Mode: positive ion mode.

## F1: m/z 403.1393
Peak: 229.0496 / 999 <C13H9O4+>
Peak: 203.0339 / 883 <C11H7O4+>
Peak: 403.1382 / 534 <C21H23O8+ precursor>
Peak: 385.1279 / 526 <C21H21O7+ (loss of H2O)>
Peak: 201.0183 / 517
Peak: 215.0338 / 415 <C12H7O4+>
Peak: 69.0707 / 407 <C5H9+>
Peak: 165.0910 / 360 <C10H13O2+>
Peak: 109.0652 / 266 <C7H9O+>
Peak: 99.0446 / 234 <C5H7O2+>
Peak: 95.0497 / 229 <C6H7O+>
Peak: 109.1017 / 189 <C8H13+>
Peak: 367.1177 / 173 <C21H19O6+ (loss of 2 H2O)>
Peak: 95.0862 / 159 <C7H11+>
Peak: 187.0392 / 131 <C11H7O3+>
Peak: 97.0654 / 121 <C6H9O+>
Peak: 137.0960 / 99 <C9H13O+>
Peak: 231.0288 / 99 <C12H7O5+>
Peak: 183.1023 / 95 <C10H15O3+>
Peak: 255.0650 / 94 <C15H11O4+>
Peak: 67.0551 / 86 <C5H7+>
Peak: 71.0501 / 80 <C4H7O+>
Peak: 124.0891 / 77
Peak: 157.0863 / 73 <C8H13O3+>
Peak: 173.0238 / 71
Peak: 269.0806 / 70 <C16H13O4+>
Peak: 111.0807 / 63 <C7H11O+>
Peak: 339.1232 / 61 <C20H19O5+ (loss of CH2O2 + H2O)>
Peak: 123.0806 / 58 <C8H11O+>
Peak: 93.0703 / 57 <C7H9+>
Peak: 69.0342 / 55 <C4H5O+>
Peak: 202.0257 / 55
Peak: 175.0389 / 54 <C10H7O3+>
Peak: 159.0441 / 53 <C10H7O2+>
Peak: 289.0702 / 52 <C15H13O6+>
Peak: 271.0601 / 50 <C15H11O5+>
ID: Tentative composition C21H23O8+. (p = 0.89). It comes off at 2.4 min.

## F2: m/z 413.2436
Peak: 243.1129 / 999 <C14H15N2O2+>
Peak: 121.0651 / 541 <C8H9O+>
Peak: 153.1274 / 381 <C10H17O+>
Peak: 135.1169 / 352 <C10H15+>
Peak: 81.0706 / 323 <C6H9+>
Peak: 93.0705 / 278 <C7H9+>
Peak: 107.0860 / 254 <C8H11+>
Peak: 106.0292 / 208 <C6H4NO+>
Peak: 71.0500 / 184 <C4H7O+>
Peak: 395.2336 / 155 <C24H31N2O3+ (loss of H2O)>
Peak: 413.2464 / 140 <C24H33N2O4+ precursor>
Peak: 69.0708 / 133 <C5H9+>
Peak: 377.2200 / 88
Peak: 123.0555 / 70 <C6H7N2O+>
Peak: 79.0549 / 64 <C6H7+>
ID: Ion C24H33N2O4+, likely [M+H]+ of C24H32N2O4; structure open. Likely class: Pyridines and derivatives. (p = 0.96). It comes off at 2.3 min.
Chance of each structure for C24H32N2O4 [M+H]+: CC(=CCOc1ccc(CCNC(=O)c2cccnc2)cc1)CCC(O)C(C)(C)O (in silico): 0.21; not listed: 0.79

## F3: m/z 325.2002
Peak: 289.1789 / 999 <C18H25O3+ (loss of 2 H2O)>
Peak: 153.0908 / 435 <C9H13O2+>
Peak: 307.1891 / 296
Peak: 135.0800 / 259 <C9H11O+>
Peak: 109.1011 / 172 <C8H13+>
Peak: 107.0861 / 136 <C8H11+>
Peak: 271.1690 / 133 <C18H23O2+ (loss of 3 H2O)>
Peak: 123.0801 / 133 <C8H11O+>
Peak: 109.0649 / 130 <C7H9O+>
Peak: 67.0548 / 122 <C5H7+>
Peak: 137.0955 / 121 <C9H13O+>
Peak: 119.0854 / 110 <C9H11+>
Peak: 95.0857 / 104 <C7H11+>
Peak: 93.0700 / 103 <C7H9+>
Peak: 173.1168 / 101 <C9H17O3+>
Peak: 83.0860 / 95 <C6H11+>
Peak: 97.1013 / 95 <C7H13+>
Peak: 163.0751 / 95 <C10H11O2+>
Peak: 79.0546 / 94 <C6H7+>
Peak: 69.0341 / 90 <C4H5O+>
Peak: 107.0491 / 87 <C7H7O+>
Peak: 325.1963 / 84
Peak: 81.0703 / 83 <C6H9+>
Peak: 106.0286 / 81
Peak: 125.0959 / 80 <C8H13O+>
Peak: 189.1116 / 70 <C9H17O4+>
Peak: 267.1113 / 45
Peak: 249.1478 / 44 <C15H21O3+ (loss of C3H8O2)>
Peak: 105.0700 / 44 <C8H9+>
Peak: 121.0649 / 44 <C8H9O+>
Peak: 117.0704 / 42 <C9H9+>
Peak: 95.0491 / 40 <C6H7O+>
ID: Composition C18H29O5+; not identified further. (p = 1.00). It comes off at 2.3 min.

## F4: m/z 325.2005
Peak: 289.1800 / 999 <C18H25O3+ (loss of 2 H2O)>
Peak: 307.1902 / 366 <C18H27O4+ (loss of H2O)>
Peak: 137.0965 / 327 <C9H13O+>
Peak: 93.0706 / 282 <C7H9+>
Peak: 121.0651 / 282 <C8H9O+>
Peak: 67.0552 / 270 <C5H7+>
Peak: 79.0549 / 267 <C6H7+>
Peak: 325.1989 / 256 <C18H29O5+ precursor>
Peak: 95.0498 / 244 <C6H7O+>
Peak: 83.0500 / 240 <C5H7O+>
Peak: 81.0708 / 231 <C6H9+>
Peak: 109.0653 / 229 <C7H9O+>
Peak: 91.0549 / 220 <C7H7+>
Peak: 57.0344 / 219 <C3H5O+>
Peak: 119.0858 / 212 <C9H11+>
Peak: 107.0860 / 196 <C8H11+>
Peak: 97.1018 / 196 <C7H13+>
Peak: 271.1689 / 191 <C18H23O2+ (loss of 3 H2O)>
Peak: 105.0703 / 187 <C8H9+>
Peak: 133.1014 / 183 <C10H13+>
Peak: 153.0915 / 175 <C9H13O2+>
Peak: 95.0861 / 173 <C7H11+>
Peak: 135.0809 / 170 <C9H11O+>
Peak: 55.0551 / 162 <C4H7+>
Peak: 107.0496 / 161 <C7H7O+>
Peak: 109.1016 / 157 <C8H13+>
Peak: 125.0963 / 146 <C8H13O+>
Peak: 69.0707 / 140 <C5H9+>
Peak: 81.0342 / 136 <C5H5O+>
Peak: 123.0808 / 130 <C8H11O+>
Peak: 131.0858 / 124 <C10H11+>
Peak: 69.0343 / 124 <C4H5O+>
Peak: 125.0598 / 117 <C7H9O2+>
Peak: 97.0655 / 116 <C6H9O+>
Peak: 111.0810 / 108 <C7H11O+>
Peak: 83.0863 / 103 <C6H11+>
ID: Composition C18H29O5+; not identified further. (p = 1.00). It comes off at 2.7 min.

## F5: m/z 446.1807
Peak: 401.1227 / 999 <C21H21O8+ (loss of C2H7N)>
Peak: 383.1123 / 340 <C21H19O7+ (loss of C2H9NO)>
Peak: 203.0341 / 321 <C11H7O4+>
Peak: 201.0181 / 266
Peak: 97.0290 / 162 <C5H5O2+>
Peak: 163.0753 / 128 <C10H11O2+>
Peak: 215.0342 / 116 <C12H7O4+>
Peak: 181.0859 / 115 <C10H13O3+>
Peak: 135.0803 / 87 <C9H11O+>
Peak: 95.0498 / 41 <C6H7O+>
ID: Ion C23H28NO8+, likely [M+NH4]+ of C23H24O8; structure open. (p = 0.98). It comes off at 2.4 min.
Chance of each structure for C23H24O8 [M+NH4]+: CCOC(C)(CC1C=C(C)C(=O)O1)C(O)COc1c2ccoc2cc2oc(=O)ccc12 (in silico): 0.20; not listed: 0.80

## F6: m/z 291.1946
Peak: 273.1840 / 999 <C18H25O2+ (loss of H2O)>
Peak: 291.1942 / 904 <C18H27O3+ precursor>
Peak: 93.0701 / 381 <C7H9+>
Peak: 81.0704 / 376 <C6H9+>
Peak: 145.1010 / 348 <C11H13+>
Peak: 131.0852 / 339 <C10H11+>
Peak: 79.0546 / 311 <C6H7+>
Peak: 105.0698 / 298 <C8H9+>
Peak: 91.0546 / 295 <C7H7+>
Peak: 119.0854 / 273 <C9H11+>
Peak: 135.0801 / 270 <C9H11O+>
Peak: 67.0549 / 255 <C5H7+>
Peak: 107.0856 / 238 <C8H11+>
Peak: 133.1011 / 225 <C10H13+>
Peak: 109.0647 / 212 <C7H9O+>
Peak: 95.0855 / 198 <C7H11+>
Peak: 117.0695 / 192 <C9H9+>
Peak: 161.0957 / 185 <C11H13O+>
Peak: 159.1164 / 174 <C12H15+>
Peak: 121.0646 / 169 <C8H9O+>
Peak: 107.0491 / 169 <C7H7O+>
Peak: 147.0802 / 163 <C10H11O+>
Peak: 245.1901 / 161 <C17H25O+ (loss of CH2O2)>
Peak: 109.1011 / 159 <C8H13+>
Peak: 157.1008 / 158 <C12H13+>
Peak: 83.0494 / 157
Peak: 129.0700 / 145 <C10H9+>
Peak: 149.0957 / 139
Peak: 175.1107 / 125
Peak: 255.1740 / 125 <C18H23O+ (loss of 2 H2O)>
Peak: 143.0850 / 124 <C11H11+>
Peak: 55.0549 / 123 <C4H7+>
Peak: 148.0749 / 123
Peak: 121.1010 / 121
Peak: 147.1163 / 116 <C11H15+>
Peak: 69.0704 / 107 <C5H9+>
ID: Level 3: related to the [M+H-H2O]+ ion of Prostaglandin A1, CCCCCC(O)C=CC1C=CC(=O)C1CCCCCCC(=O)O, with -C2H4 (-28.0313 Da). Ion formula C18H27O3+. The formula is firmer than the structure. It comes off at 2.7 min.

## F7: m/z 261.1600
Peak: 83.0499 / 999 <C5H7O+>
Peak: 148.0758 / 874 <C9H10NO+>
Peak: 114.0917 / 628 <C6H12NO+>
Peak: 130.0653 / 249 <C9H8N+>
Peak: 136.0757 / 155 <C8H10NO+>
Peak: 179.1180 / 102 <C10H15N2O+ (loss of C5H6O)>
Peak: 261.1590 / 60 <C15H21N2O2+ precursor>
Peak: 168.1022 / 46 <C9H14NO2+ (loss of C6H7N)>
ID: Tentative composition C15H21N2O2+. (p = 0.80). It comes off at 2.5 min.

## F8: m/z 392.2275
Peak: 81.0705 / 999 <C6H9+>
Peak: 79.0549 / 924 <C6H7+>
Peak: 67.0550 / 775 <C5H7+>
Peak: 91.0547 / 652 <C7H7+>
Peak: 93.0704 / 554 <C7H9+>
Peak: 105.0701 / 427 <C8H9+>
Peak: 55.0551 / 408 <C4H7+>
Peak: 95.0860 / 392 <C7H11+>
Peak: 109.0651 / 377 <C7H9O+>
Peak: 81.0342 / 346 <C5H5O+>
Peak: 95.0497 / 344 <C6H7O+>
Peak: 119.0856 / 322 <C9H11+>
Peak: 69.0707 / 291 <C5H9+>
Peak: 69.0342 / 287 <C4H5O+>
Peak: 83.0498 / 268 <C5H7O+>
Peak: 107.0857 / 268 <C8H11+>
Peak: 97.0653 / 259 <C6H9O+>
Peak: 83.0861 / 258 <C6H11+>
Peak: 131.0853 / 203 <C10H11+>
Peak: 117.0702 / 181 <C9H9+>
Peak: 133.1015 / 169 <C10H13+>
Peak: 57.0345 / 169 <C3H5O+>
Peak: 121.1013 / 162 <C9H13+>
Peak: 71.0500 / 153 <C4H7O+>
Peak: 107.0493 / 148 <C7H7O+>
Peak: 145.1012 / 147 <C11H13+>
Peak: 129.0697 / 136 <C10H9+>
Peak: 121.0649 / 135 <C8H9O+>
Peak: 80.0626 / 134
Peak: 135.0805 / 131 <C9H11O+>
Peak: 85.0290 / 110 <C4H5O2+>
Peak: 149.0232 / 100 <C8H5O3+>
Peak: 149.0960 / 100 <C10H13O+>
Peak: 109.1014 / 98 <C8H13+>
Peak: 135.1166 / 98 <C10H15+>
Peak: 71.0135 / 93 <C3H3O2+>
ID: Ion C18H34NO8+, likely [M+NH4]+ of C18H30O8; structure open. (p = 0.96). It comes off at 2.7 min.

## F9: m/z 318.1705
Peak: 121.0651 / 999 <C8H9O+>
Peak: 121.1015 / 286 <C9H13+>
Peak: 93.0705 / 277 <C7H9+>
Peak: 79.0550 / 250 <C6H7+>
Peak: 147.0805 / 185 <C10H11O+>
Peak: 164.0706 / 177 <C9H10NO2+>
Peak: 284.1645 / 166
Peak: 91.0549 / 147 <C7H7+>
Peak: 119.0860 / 132 <C9H11+>
Peak: 107.0496 / 97 <C7H7O+>
Peak: 120.0572 / 70
Peak: 95.0496 / 69 <C6H7O+>
Peak: 135.0443 / 64 <C8H7O2+>
ID: Composition C18H24NO4+; not identified further. (p = 0.99). It comes off at 2.5 min.

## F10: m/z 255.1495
Peak: 173.1075 / 999 <C11H13N2+ (loss of C5H6O)>
Peak: 83.0499 / 931 <C5H7O+>
Peak: 255.1494 / 519 <C16H19N2O+ precursor>
Peak: 213.1028 / 70 <C13H13N2O+ (loss of C3H6)>
Peak: 132.0811 / 50 <C9H10N+>
Peak: 55.0552 / 48 <C4H7+>
Peak: 198.1273 / 42 <C14H16N+ (loss of C2H3NO)>
ID: Ion C16H19N2O+, likely [M+H]+ of C16H18N2O; structure open. (p = 0.71). It comes off at 2.7 min.
Chance of each structure for C16H18N2O [M+H]+: CC(C)=CC(=O)N(C)C=Cc1c[nH]c2ccccc12 (in silico): 0.12; not listed: 0.88

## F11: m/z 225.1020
Peak: 225.1017 / 999 <C14H13N2O+ precursor>
Peak: 106.0289 / 289 <C6H4NO+>
Peak: 134.0473 / 235 <C7H6N2O+•>
Peak: 196.0753 / 88 <C13H10NO+ (loss of CH3N)>
Peak: 198.0909 / 54 <C13H12NO+ (loss of HCN)>
Peak: 108.0446 / 37 <C6H6NO+>
Peak: 208.0754 / 32 <C14H10NO+ (loss of NH3)>
Peak: 78.0344 / 30 <C5H4N+>
Peak: 79.0421 / 30 <C5H5N+•>
Peak: 180.0805 / 26 <C13H10N+ (loss of CH3NO)>
Peak: 106.0526 / 24
Peak: 80.0500 / 22 <C5H6N+>
Peak: 96.0448 / 13 <C5H6NO+>
ID: Composition C14H13N2O+; not identified further. (p = 0.95). It comes off at 2.3 min.

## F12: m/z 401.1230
Peak: 383.1119 / 999 <C21H19O7+ (loss of H2O)>
Peak: 201.0180 / 919
Peak: 203.0336 / 891 <C11H7O4+>
Peak: 401.1224 / 868 <C21H21O8+ precursor>
Peak: 97.0288 / 364 <C5H5O2+>
Peak: 135.0803 / 359 <C9H11O+>
Peak: 215.0335 / 356 <C12H7O4+>
Peak: 163.0752 / 281 <C10H11O2+>
Peak: 181.0856 / 269 <C10H13O3+>
Peak: 123.0805 / 200 <C8H11O+>
Peak: 107.0858 / 192 <C8H11+>
Peak: 111.0442 / 173 <C6H7O2+>
Peak: 95.0497 / 149 <C6H7O+>
Peak: 289.0689 / 107
Peak: 173.0235 / 90
Peak: 187.0380 / 87
Peak: 175.0388 / 83 <C10H7O3+>
Peak: 121.0653 / 75 <C8H9O+>
Peak: 113.0596 / 67 <C6H9O2+>
Peak: 145.0279 / 61 <C9H5O2+>
Peak: 69.0341 / 60 <C4H5O+>
Peak: 159.0439 / 59 <C10H7O2+>
Peak: 202.0259 / 59
Peak: 229.0493 / 57 <C13H9O4+>
Peak: 67.0548 / 55 <C5H7+>
Peak: 93.0701 / 53 <C7H9+>
Peak: 95.0859 / 50 <C7H11+>
Peak: 91.0547 / 50 <C7H7+>
Peak: 151.0749 / 45 <C9H11O2+>
Peak: 365.1021 / 45 <C21H17O6+ (loss of 2 H2O)>
Peak: 105.0699 / 42 <C8H9+>
Peak: 271.0593 / 42 <C15H11O5+>
Peak: 139.0750 / 42 <C8H11O2+>
Peak: 79.0546 / 42 <C6H7+>
ID: Ion C21H21O8+, likely [M+H]+ of C21H20O8; structure open. (p = 0.96). It comes off at 2.4 min.

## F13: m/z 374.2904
Peak: 69.0344 / 999 <C4H5O+>
Peak: 69.0708 / 568 <C5H9+>
Peak: 95.0862 / 519 <C7H11+>
Peak: 93.0706 / 509 <C7H9+>
Peak: 81.0342 / 437 <C5H5O+>
Peak: 79.0550 / 410 <C6H7+>
Peak: 121.0654 / 344 <C8H9O+>
Peak: 67.0552 / 336 <C5H7+>
Peak: 95.0496 / 331 <C6H7O+>
Peak: 91.0547 / 322 <C7H7+>
Peak: 119.0859 / 316 <C9H11+>
Peak: 81.0706 / 280 <C6H9+>
Peak: 137.0964 / 273 <C9H13O+>
Peak: 109.1015 / 230 <C8H13+>
Peak: 107.0497 / 181 <C7H7O+>
Peak: 374.2859 / 149
Peak: 111.0446 / 117 <C6H7O2+>
Peak: 71.0500 / 103 <C4H7O+>
Peak: 83.0498 / 102 <C5H7O+>
Peak: 105.0705 / 96 <C8H9+>
Peak: 135.1169 / 86 <C10H15+>
Peak: 55.0550 / 86 <C4H7+>
Peak: 149.0965 / 75 <C10H13O+>
Peak: 97.0653 / 74 <C6H9O+>
Peak: 117.0701 / 70 <C9H9+>
Peak: 121.1018 / 67 <C9H13+>
Peak: 107.0858 / 67 <C8H11+>
Peak: 99.0447 / 67 <C5H7O2+>
Peak: 113.0602 / 67 <C6H9O2+>
Peak: 135.0805 / 64 <C9H11O+>
Peak: 145.0651 / 60 <C10H9O+>
Peak: 123.0441 / 58 <C7H7O2+>
Peak: 55.0186 / 56 <C3H3O+>
Peak: 131.0852 / 56 <C10H11+>
Peak: 125.0963 / 55 <C8H13O+>
Peak: 157.1014 / 54 <C12H13+>
ID: Composition C20H40NO5+; not identified further. (p = 0.90). It comes off at 2.6 min.

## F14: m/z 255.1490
Peak: 173.1070 / 999 <C11H13N2+ (loss of C5H6O)>
Peak: 83.0497 / 805 <C5H7O+>
Peak: 255.1485 / 393 <C16H19N2O+ precursor>
Peak: 105.0338 / 213 <C7H5O+>
Peak: 106.0370 / 150
Peak: 132.0809 / 67 <C9H10N+>
Peak: 55.0550 / 65 <C4H7+>
ID: Ion C16H19N2O+, likely [M+H]+ of C16H18N2O; structure open. (p = 0.71). It comes off at 2.3 min.
Chance of each structure for C16H18N2O [M+H]+: CC(C)=CC(=O)N(C)C=Cc1c[nH]c2ccccc12 (in silico): 0.12; not listed: 0.88

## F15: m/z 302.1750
Peak: 121.0649 / 999 <C8H9O+>
Peak: 62.0193 / 933
Peak: 223.9434 / 846
Peak: 302.1748 / 536 <C18H24NO3+ precursor>
Peak: 109.0651 / 290 <C7H9O+>
Peak: 147.0802 / 214 <C10H11O+>
Peak: 91.0547 / 191 <C7H7+>
Peak: 57.0344 / 148 <C3H5O+>
Peak: 93.0704 / 139 <C7H9+>
Peak: 81.0704 / 133 <C6H9+>
Peak: 241.9538 / 128
Peak: 119.0857 / 122 <C9H11+>
Peak: 179.9537 / 120
Peak: 105.0702 / 115 <C8H9+>
Peak: 161.9434 / 102
Peak: 55.9353 / 96
Peak: 71.9299 / 93
Peak: 107.0492 / 87 <C7H7O+>
Peak: 79.0547 / 72 <C6H7+>
Peak: 61.0114 / 61
Peak: 151.9588 / 59
Peak: 118.9247 / 56
Peak: 95.0495 / 55 <C6H7O+>
Peak: 284.1638 / 55 <C18H22NO2+ (loss of H2O)>
Peak: 72.9378 / 54
Peak: 134.9196 / 51
ID: Composition C18H24NO3+; not identified further. (p = 0.99). It comes off at 2.3 min.

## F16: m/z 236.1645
Peak: 121.0650 / 999 <C8H9O+>
Peak: 152.1069 / 447 <C9H14NO+ (loss of C5H8O)>
Peak: 236.1643 / 336 <C14H22NO2+ precursor>
Peak: 93.0703 / 46 <C7H9+>
ID: Ion C14H22NO2+, likely [M+H]+ of C14H21NO2; structure open. Likely class: Phenols. (p = 0.92). It comes off at 2.5 min.

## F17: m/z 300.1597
Peak: 121.0651 / 999 <C8H9O+>
Peak: 300.1593 / 427 <C18H22NO3+ precursor>
Peak: 163.0753 / 280 <C10H11O2+>
Peak: 57.0344 / 260
Peak: 135.0805 / 240 <C9H11O+>
Peak: 107.0492 / 173 <C7H7O+>
Peak: 164.0707 / 107 <C9H10NO2+>
Peak: 79.0548 / 90 <C6H7+>
Peak: 93.0703 / 89 <C7H9+>
Peak: 107.0856 / 73 <C8H11+>
Peak: 138.0913 / 68 <C8H12NO+>
Peak: 221.9487 / 55
ID: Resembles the [M+H]+ spectrum of FA 10:3 amide of tyramine (m/z 286.1802); the precursor differs by +O -H2. So [M+H]+ of C18H21NO3. The link is tentative. It comes off at 2.4 min.

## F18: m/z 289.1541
Peak: 83.0496 / 999 <C5H7O+>
Peak: 114.0914 / 352 <C6H12NO+>
Peak: 148.0753 / 285 <C9H10NO+>
Peak: 207.1123 / 137 <C11H15N2O2+ (loss of C5H6O)>
Peak: 261.1589 / 75 <C15H21N2O2+ (loss of CO)>
Peak: 130.0649 / 69 <C9H8N+>
Peak: 126.0912 / 63 <C7H12NO+>
Peak: 136.0753 / 49 <C8H10NO+>
Peak: 55.0550 / 48 <C4H7+>
Peak: 271.1429 / 44
ID: Precursor ion composition C16H21N2O3+; no structure assigned. It comes off at 2.3 min.

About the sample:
Species: Limonia acidissima
Instrument: Q Exactive
Material: leaves
Method: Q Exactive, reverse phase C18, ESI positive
Extract: ethyl acetate (100%)
Dataset: sdiv ecometabolomics toydataset
MassIVE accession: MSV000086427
